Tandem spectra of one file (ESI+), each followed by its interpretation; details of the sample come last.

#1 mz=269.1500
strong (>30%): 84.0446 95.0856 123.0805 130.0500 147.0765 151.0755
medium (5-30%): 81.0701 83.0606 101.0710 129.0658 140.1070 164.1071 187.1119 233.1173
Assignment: Likely formula C13H20N2O4 ([M+H]+, ion C13H21N2O4+). Class: Carboxylic acids and derivatives. Eluted at 2.3 min.
Peak formulas, by exact mass: 81.0701 = C6H9+; 83.0606 = C4H7N2+; 84.0446 = C4H6NO+; 95.0856 = C7H11+; 101.0710 = C4H9N2O+; 123.0805 = C8H11O+; 129.0658 = C5H9N2O2+; 130.0500 = C5H8NO3+; 140.1070 = C8H14NO+; 147.0765 = C5H11N2O3+; 151.0755 = C9H11O2+; 164.1071 = C10H14NO+

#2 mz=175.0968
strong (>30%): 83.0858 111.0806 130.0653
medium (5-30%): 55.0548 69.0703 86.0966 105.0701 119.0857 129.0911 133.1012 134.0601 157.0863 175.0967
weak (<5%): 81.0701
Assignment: Level 3: C8H14O4 | [M+H]+ | Suberic acid or isomer | OC(=O)CCCCCCC(=O)O Shorthand FA 8:1;O2. Compound class: Lipids and lipid-like molecules / Fatty Acyls. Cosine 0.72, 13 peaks. Eluted at 2.3 min.
Peak formulas, by exact mass: 55.0548 = C4H7+; 69.0703 = C5H9+; 83.0858 = C6H11+; 111.0806 = C7H11O+; 129.0911 = C7H13O2+; 157.0863 = C8H13O3+; 175.0967 = precursor

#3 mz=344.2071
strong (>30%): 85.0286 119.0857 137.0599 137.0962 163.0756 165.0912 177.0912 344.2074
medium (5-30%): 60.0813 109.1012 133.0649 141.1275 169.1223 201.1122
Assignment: Lipid: CAR 10:2;O2 (C17H29NO6, [M+H]+). Eluted at 2.3 min.
Peak formulas, by exact mass: 60.0813 = C3H10N+; 85.0286 = C4H5O2+; 109.1012 = C8H13+; 119.0857 = C9H11+; 133.0649 = C9H9O+; 137.0599 = C8H9O2+; 137.0962 = C9H13O+; 141.1275 = C9H17O+; 163.0756 = C10H11O2+; 165.0912 = C10H13O2+; 169.1223 = C10H17O2+; 177.0912 = C11H13O2+; 201.1122 = C10H17O4+; 344.2074 = precursor

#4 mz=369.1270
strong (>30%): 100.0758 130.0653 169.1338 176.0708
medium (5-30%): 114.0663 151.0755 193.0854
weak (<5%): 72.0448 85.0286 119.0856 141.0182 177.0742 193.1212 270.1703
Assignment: Likely formula C16H17NO8 ([M+NH4]+, ion C16H21N2O8+). Eluted at 2.3 min.
Ranked candidates for C16H17NO8 [M+NH4]+: Indolylacetylglucuronide, O=C(Cc1c[nH]c2ccccc12)OC1OC(C(=O)O)C(O)C(O)C1O 0.18; O=C(O)Cc1cn(C2OC(C(=O)O)C(O)C(O)C2O)c2ccccc12 (in silico) 0.04; not listed 0.78
Peak formulas, by exact mass: 85.0286 = C4H5O2+; 100.0758 = C5H10NO+; 130.0653 = C9H8N+; 151.0755 = C9H11O2+; 169.1338 = C9H17N2O+; 176.0708 = C10H10NO2+; 193.0854 = C11H13O3+

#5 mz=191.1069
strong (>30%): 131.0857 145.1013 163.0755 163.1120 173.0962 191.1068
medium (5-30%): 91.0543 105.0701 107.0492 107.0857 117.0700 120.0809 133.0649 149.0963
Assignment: The ion is best explained as C12H15O2+. Eluted at 2.3 min.
Peak formulas, by exact mass: 91.0543 = C7H7+; 105.0701 = C8H9+; 107.0492 = C7H7O+; 107.0857 = C8H11+; 117.0700 = C9H9+; 131.0857 = C10H11+; 133.0649 = C9H9O+; 145.1013 = C11H13+; 149.0963 = C10H13O+; 163.0755 = C10H11O2+; 163.1120 = C11H15O+; 173.0962 = C12H13O+; 191.1068 = precursor

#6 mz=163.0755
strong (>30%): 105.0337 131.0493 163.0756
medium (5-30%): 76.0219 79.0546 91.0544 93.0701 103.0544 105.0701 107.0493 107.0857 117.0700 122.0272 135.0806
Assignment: Composition C10H11O2+; not identified further. Eluted at 2.3 min.
Peak formulas, by exact mass: 79.0546 = C6H7+; 91.0544 = C7H7+; 93.0701 = C7H9+; 103.0544 = C8H7+; 105.0337 = C7H5O+; 105.0701 = C8H9+; 107.0493 = C7H7O+; 107.0857 = C8H11+; 117.0700 = C9H9+; 131.0493 = C9H7O+; 135.0806 = C9H11O+; 163.0756 = precursor

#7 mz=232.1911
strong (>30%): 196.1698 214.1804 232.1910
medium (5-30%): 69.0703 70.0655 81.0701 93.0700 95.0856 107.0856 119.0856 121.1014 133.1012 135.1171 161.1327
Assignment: Likely formula C12H25NO3 ([M+H]+, ion C12H26NO3+). Eluted at 2.4 min.
Peak formulas, by exact mass: 69.0703 = C5H9+; 70.0655 = C4H8N+; 81.0701 = C6H9+; 93.0700 = C7H9+; 95.0856 = C7H11+; 107.0856 = C8H11+; 119.0856 = C9H11+; 121.1014 = C9H13+; 133.1012 = C10H13+; 135.1171 = C10H15+; 161.1327 = C12H17+; 196.1698 = C12H22NO+; 214.1804 = C12H24NO2+; 232.1910 = precursor

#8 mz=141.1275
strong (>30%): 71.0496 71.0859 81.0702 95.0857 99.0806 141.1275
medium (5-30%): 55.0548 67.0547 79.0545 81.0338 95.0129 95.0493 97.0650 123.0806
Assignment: Composition C9H17O+; not identified further. Possibly formed in the source. Eluted at 2.4 min.
Peak formulas, by exact mass: 55.0548 = C4H7+; 67.0547 = C5H7+; 71.0496 = C4H7O+; 71.0859 = C5H11+; 79.0545 = C6H7+; 81.0702 = C6H9+; 95.0857 = C7H11+; 97.0650 = C6H9O+; 99.0806 = C6H11O+; 141.1275 = precursor

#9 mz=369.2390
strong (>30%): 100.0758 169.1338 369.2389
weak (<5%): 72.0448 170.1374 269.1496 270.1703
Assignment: Ion formula probably C19H33N2O5+. Eluted at 2.4 min.
Peak formulas, by exact mass: 100.0758 = C5H10NO+; 169.1338 = C9H17N2O+; 369.2389 = precursor

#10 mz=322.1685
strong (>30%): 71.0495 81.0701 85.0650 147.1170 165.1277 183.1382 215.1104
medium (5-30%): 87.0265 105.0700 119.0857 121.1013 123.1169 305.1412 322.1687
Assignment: Likely formula C14H27NO5S ([M+H]+, ion C14H28NO5S+). Class: Carboxylic acids and derivatives. Eluted at 2.4 min.
Peak formulas, by exact mass: 71.0495 = C4H7O+; 81.0701 = C6H9+; 85.0650 = C5H9O+; 87.0265 = C4H7S+; 105.0700 = C8H9+; 119.0857 = C9H11+; 121.1013 = C9H13+; 123.1169 = C9H15+; 147.1170 = C11H15+; 165.1277 = C11H17O+; 183.1382 = C11H19O2+; 215.1104 = C11H19O2S+; 305.1412 = C14H25O5S+; 322.1687 = precursor

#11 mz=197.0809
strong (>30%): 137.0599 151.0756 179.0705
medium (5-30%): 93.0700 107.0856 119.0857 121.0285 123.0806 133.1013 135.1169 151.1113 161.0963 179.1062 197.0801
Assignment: Likely formula C10H12O4 ([M+H]+, ion C10H13O4+). Eluted at 2.4 min.
Ranked candidates for C10H12O4 [M+H]+: Xanthoxylin, COc1cc(O)c(C(C)=O)c(OC)c1 0.07; 3-(3-hydroxy-5-methoxyphenyl)propanoic acid, COc1cc(O)cc(CCC(=O)O)c1 0.04; 2-acetyl-2,3,4,5-tetrahydrooxonine-6,9-dione, CC(=O)C1CCCC(=O)C=CC(=O)O1 0.04; COC1=C(CO)C(=O)C(C)=C(C)C1=O 0.03; 2-(3,5-dimethoxyphenyl)acetic acid, COc1cc(CC(=O)O)cc(OC)c1 0.03; not listed 0.79
Peak formulas, by exact mass: 93.0700 = C7H9+; 107.0856 = C8H11+; 119.0857 = C9H11+; 121.0285 = C7H5O2+; 123.0806 = C8H11O+; 137.0599 = C8H9O2+; 151.0756 = C9H11O2+; 179.0705 = C10H11O3+; 197.0801 = precursor

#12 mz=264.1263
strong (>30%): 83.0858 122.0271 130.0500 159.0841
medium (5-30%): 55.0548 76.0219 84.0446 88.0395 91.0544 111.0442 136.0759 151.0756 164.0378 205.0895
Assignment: Likely formula C11H21NO4S ([M+H]+, ion C11H22NO4S+). Class: Carboxylic acids and derivatives. Eluted at 2.4 min.
Peak formulas, by exact mass: 55.0548 = C4H7+; 76.0219 = C2H6NS+; 83.0858 = C6H11+; 84.0446 = C4H6NO+; 88.0395 = C3H6NO2+; 91.0544 = C7H7+; 111.0442 = C6H7O2+; 122.0271 = C3H8NO2S+; 130.0500 = C5H8NO3+; 136.0759 = C8H10NO+; 151.0756 = C9H11O2+; 159.0841 = C8H15OS+; 164.0378 = C5H10NO3S+; 205.0895 = C9H17O3S+

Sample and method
Species: Homo sapiens
MS platform: Q Exactive
Clinical group: healthy
Extract: methanol
Method: C18 positive ESI, Q Exactive
Material: urine
Project: Amerindians UrbanizationGradient
